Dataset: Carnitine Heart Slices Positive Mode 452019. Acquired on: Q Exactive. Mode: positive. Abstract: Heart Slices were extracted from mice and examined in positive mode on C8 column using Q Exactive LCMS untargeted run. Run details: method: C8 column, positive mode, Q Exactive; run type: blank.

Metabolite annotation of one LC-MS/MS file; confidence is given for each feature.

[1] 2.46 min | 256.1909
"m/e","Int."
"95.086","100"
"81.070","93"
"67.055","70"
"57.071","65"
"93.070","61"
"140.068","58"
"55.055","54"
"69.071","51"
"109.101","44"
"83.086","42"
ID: Composition C14H26NO3+; not identified further. (p = 0.99).
Fragment ions: 55.055 = C4H7+; 57.071 = C4H9+; 67.055 = C5H7+; 69.071 = C5H9+; 81.070 = C6H9+; 83.086 = C6H11+; 93.070 = C7H9+; 95.086 = C7H11+; 109.101 = C8H13+

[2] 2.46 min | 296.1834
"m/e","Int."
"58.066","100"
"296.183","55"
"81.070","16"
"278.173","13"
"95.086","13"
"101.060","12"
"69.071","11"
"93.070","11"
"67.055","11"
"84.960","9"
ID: Composition C14H27NNaO4+; not identified further. This ion alone may not settle the call. (p = 0.92).
Fragment ions: 58.066 = C3H8N+; 67.055 = C5H7+; 69.071 = C5H9+; 81.070 = C6H9+; 93.070 = C7H9+; 95.086 = C7H11+; 101.060 = C5H9O2+; 278.173 = C14H25NNaO3+ (H2O lost); 296.183 = precursor

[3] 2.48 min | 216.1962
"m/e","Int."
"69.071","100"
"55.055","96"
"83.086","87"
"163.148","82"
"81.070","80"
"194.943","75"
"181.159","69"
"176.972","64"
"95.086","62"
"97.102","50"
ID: Composition C12H26NO2+; not identified further. (p = 1.00).
Fragment ions: 55.055 = C4H7+; 69.071 = C5H9+; 81.070 = C6H9+; 83.086 = C6H11+; 95.086 = C7H11+; 97.102 = C7H13+; 163.148 = C12H19+ (2 H2O + NH3 lost); 181.159 = C12H21O+ (H2O + NH3 lost)

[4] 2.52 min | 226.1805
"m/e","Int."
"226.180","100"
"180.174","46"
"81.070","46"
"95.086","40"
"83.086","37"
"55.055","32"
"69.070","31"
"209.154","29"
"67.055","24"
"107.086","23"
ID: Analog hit: FA 13:1;O2 | [M+H-H2O]+ | delta -0.9840 | +HN -O. (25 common, 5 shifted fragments) That gives C13H24NO2+. Reads as O replaced by NH (such as acid to amide). The link is tentative.
Fragment ions: 55.055 = C4H7+; 67.055 = C5H7+; 69.070 = C5H9+; 81.070 = C6H9+; 83.086 = C6H11+; 95.086 = C7H11+; 107.086 = C8H11+; 180.174 = C12H22N+ (CH2O2 lost); 226.180 = precursor

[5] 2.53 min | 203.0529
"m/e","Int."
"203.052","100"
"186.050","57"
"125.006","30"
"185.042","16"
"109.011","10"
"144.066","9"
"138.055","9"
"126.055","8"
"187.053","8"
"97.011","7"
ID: Best structure, with high confidence: Diphenylsulfoxide, [O-][S+](c1ccccc1)c1ccccc1 (C12H10OS, [M+H]+). (p = 0.94).
Ranked candidates for C12H10OS [M+H]+: Diphenylsulfoxide, [O-][S+](c1ccccc1)c1ccccc1 (0.94); none of these (0.06)
Fragment ions: 97.011 = C5H5S+; 109.011 = C6H5S+ (C6H6O lost); 125.006 = C6H5OS+ (C6H6 lost); 185.042 = C12H9S+ (H2O lost); 186.050 = C12H10S+•; 203.052 = precursor

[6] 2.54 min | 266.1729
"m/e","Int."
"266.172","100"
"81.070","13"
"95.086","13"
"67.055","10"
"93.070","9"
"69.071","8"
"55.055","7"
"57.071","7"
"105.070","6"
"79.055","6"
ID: Composition C13H25NNaO3+; not identified further. This ion alone may not settle the call. (p = 0.96).
Fragment ions: 55.055 = C4H7+; 57.071 = C4H9+; 67.055 = C5H7+; 69.071 = C5H9+; 79.055 = C6H7+; 81.070 = C6H9+; 93.070 = C7H9+; 95.086 = C7H11+; 105.070 = C8H9+; 266.172 = precursor

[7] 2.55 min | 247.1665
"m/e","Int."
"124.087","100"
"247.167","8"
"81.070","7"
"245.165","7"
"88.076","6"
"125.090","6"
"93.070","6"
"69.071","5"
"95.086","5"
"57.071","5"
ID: Best ion formula, uncertain: C12H19N6+. (p = 0.89).
Fragment ions: 57.071 = C4H9+; 69.071 = C5H9+; 81.070 = C6H9+; 93.070 = C7H9+; 95.086 = C7H11+; 124.087 = C6H10N3+; 247.167 = precursor

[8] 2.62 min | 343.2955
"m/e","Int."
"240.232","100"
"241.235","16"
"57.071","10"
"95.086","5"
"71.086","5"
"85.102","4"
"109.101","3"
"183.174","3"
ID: C19H38N2O3, seen as [M+H]+. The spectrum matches Lauramidopropyl betaine, CCCCCCCCCCCC(=O)NCCC[N+](C)(C)CC(=O)[O-] (MSI level 2). Chain, branch and double-bond positions are not determined. Compound class: Carboxylic acids and derivatives.
Fragment ions: 57.071 = C4H9+; 71.086 = C5H11+; 85.102 = C6H13+; 95.086 = C7H11+; 109.101 = C8H13+; 183.174 = C12H23O+; 240.232 = C15H30NO+

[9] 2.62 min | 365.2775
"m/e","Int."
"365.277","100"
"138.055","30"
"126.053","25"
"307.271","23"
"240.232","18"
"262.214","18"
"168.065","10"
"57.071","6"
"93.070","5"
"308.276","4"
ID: [M+Na]+ of C19H38N2O3: Lauramidopropyl betaine, CCCCCCCCCCCC(=O)NCCC[N+](C)(C)CC(=O)[O-], or an isomer much like it. (p = 0.91).
Ranked candidates for C19H38N2O3 [M+Na]+: Lauramidopropyl betaine, CCCCCCCCCCCC(=O)NCCC[N+](C)(C)CC(=O)[O-] (0.91); none of these (0.09)
Fragment ions: 57.071 = C4H9+; 93.070 = C7H9+; 126.053 = C4H9NNaO2+; 138.055 = C7H8NO2+; 240.232 = C15H30NO+; 262.214 = C15H29NNaO+; 307.271 = C17H36N2NaO+ (C2H2O2 lost); 365.277 = precursor

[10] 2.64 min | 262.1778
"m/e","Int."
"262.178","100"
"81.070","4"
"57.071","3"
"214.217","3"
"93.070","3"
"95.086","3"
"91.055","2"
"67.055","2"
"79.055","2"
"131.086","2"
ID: Composition C14H25NNaO2+; not identified further. This ion alone may not settle the call. (p = 0.94).
Fragment ions: 57.071 = C4H9+; 67.055 = C5H7+; 79.055 = C6H7+; 81.070 = C6H9+; 91.055 = C7H7+; 93.070 = C7H9+; 95.086 = C7H11+; 131.086 = C10H11+; 262.178 = precursor

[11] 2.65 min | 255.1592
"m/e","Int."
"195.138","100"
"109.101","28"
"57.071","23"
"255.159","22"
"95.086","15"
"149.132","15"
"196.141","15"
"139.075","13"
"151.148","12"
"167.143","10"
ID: Composition C14H23O4+; not identified further. (p = 0.99).
Fragment ions: 57.071 = C4H9+; 95.086 = C7H11+; 109.101 = C8H13+; 139.075 = C8H11O2+; 149.132 = C11H17+; 151.148 = C11H19+; 167.143 = C11H19O+ (C3H4O3 lost); 195.138 = C12H19O2+ (C2H4O2 lost); 255.159 = precursor

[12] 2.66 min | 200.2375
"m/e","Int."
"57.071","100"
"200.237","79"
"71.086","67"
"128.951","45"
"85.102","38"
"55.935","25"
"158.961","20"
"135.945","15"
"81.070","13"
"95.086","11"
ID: Composition C13H30N+; not identified further. Likely class: Organonitrogen compounds. (p = 1.00).
Fragment ions: 57.071 = C4H9+; 71.086 = C5H11+; 85.102 = C6H13+; 200.237 = precursor
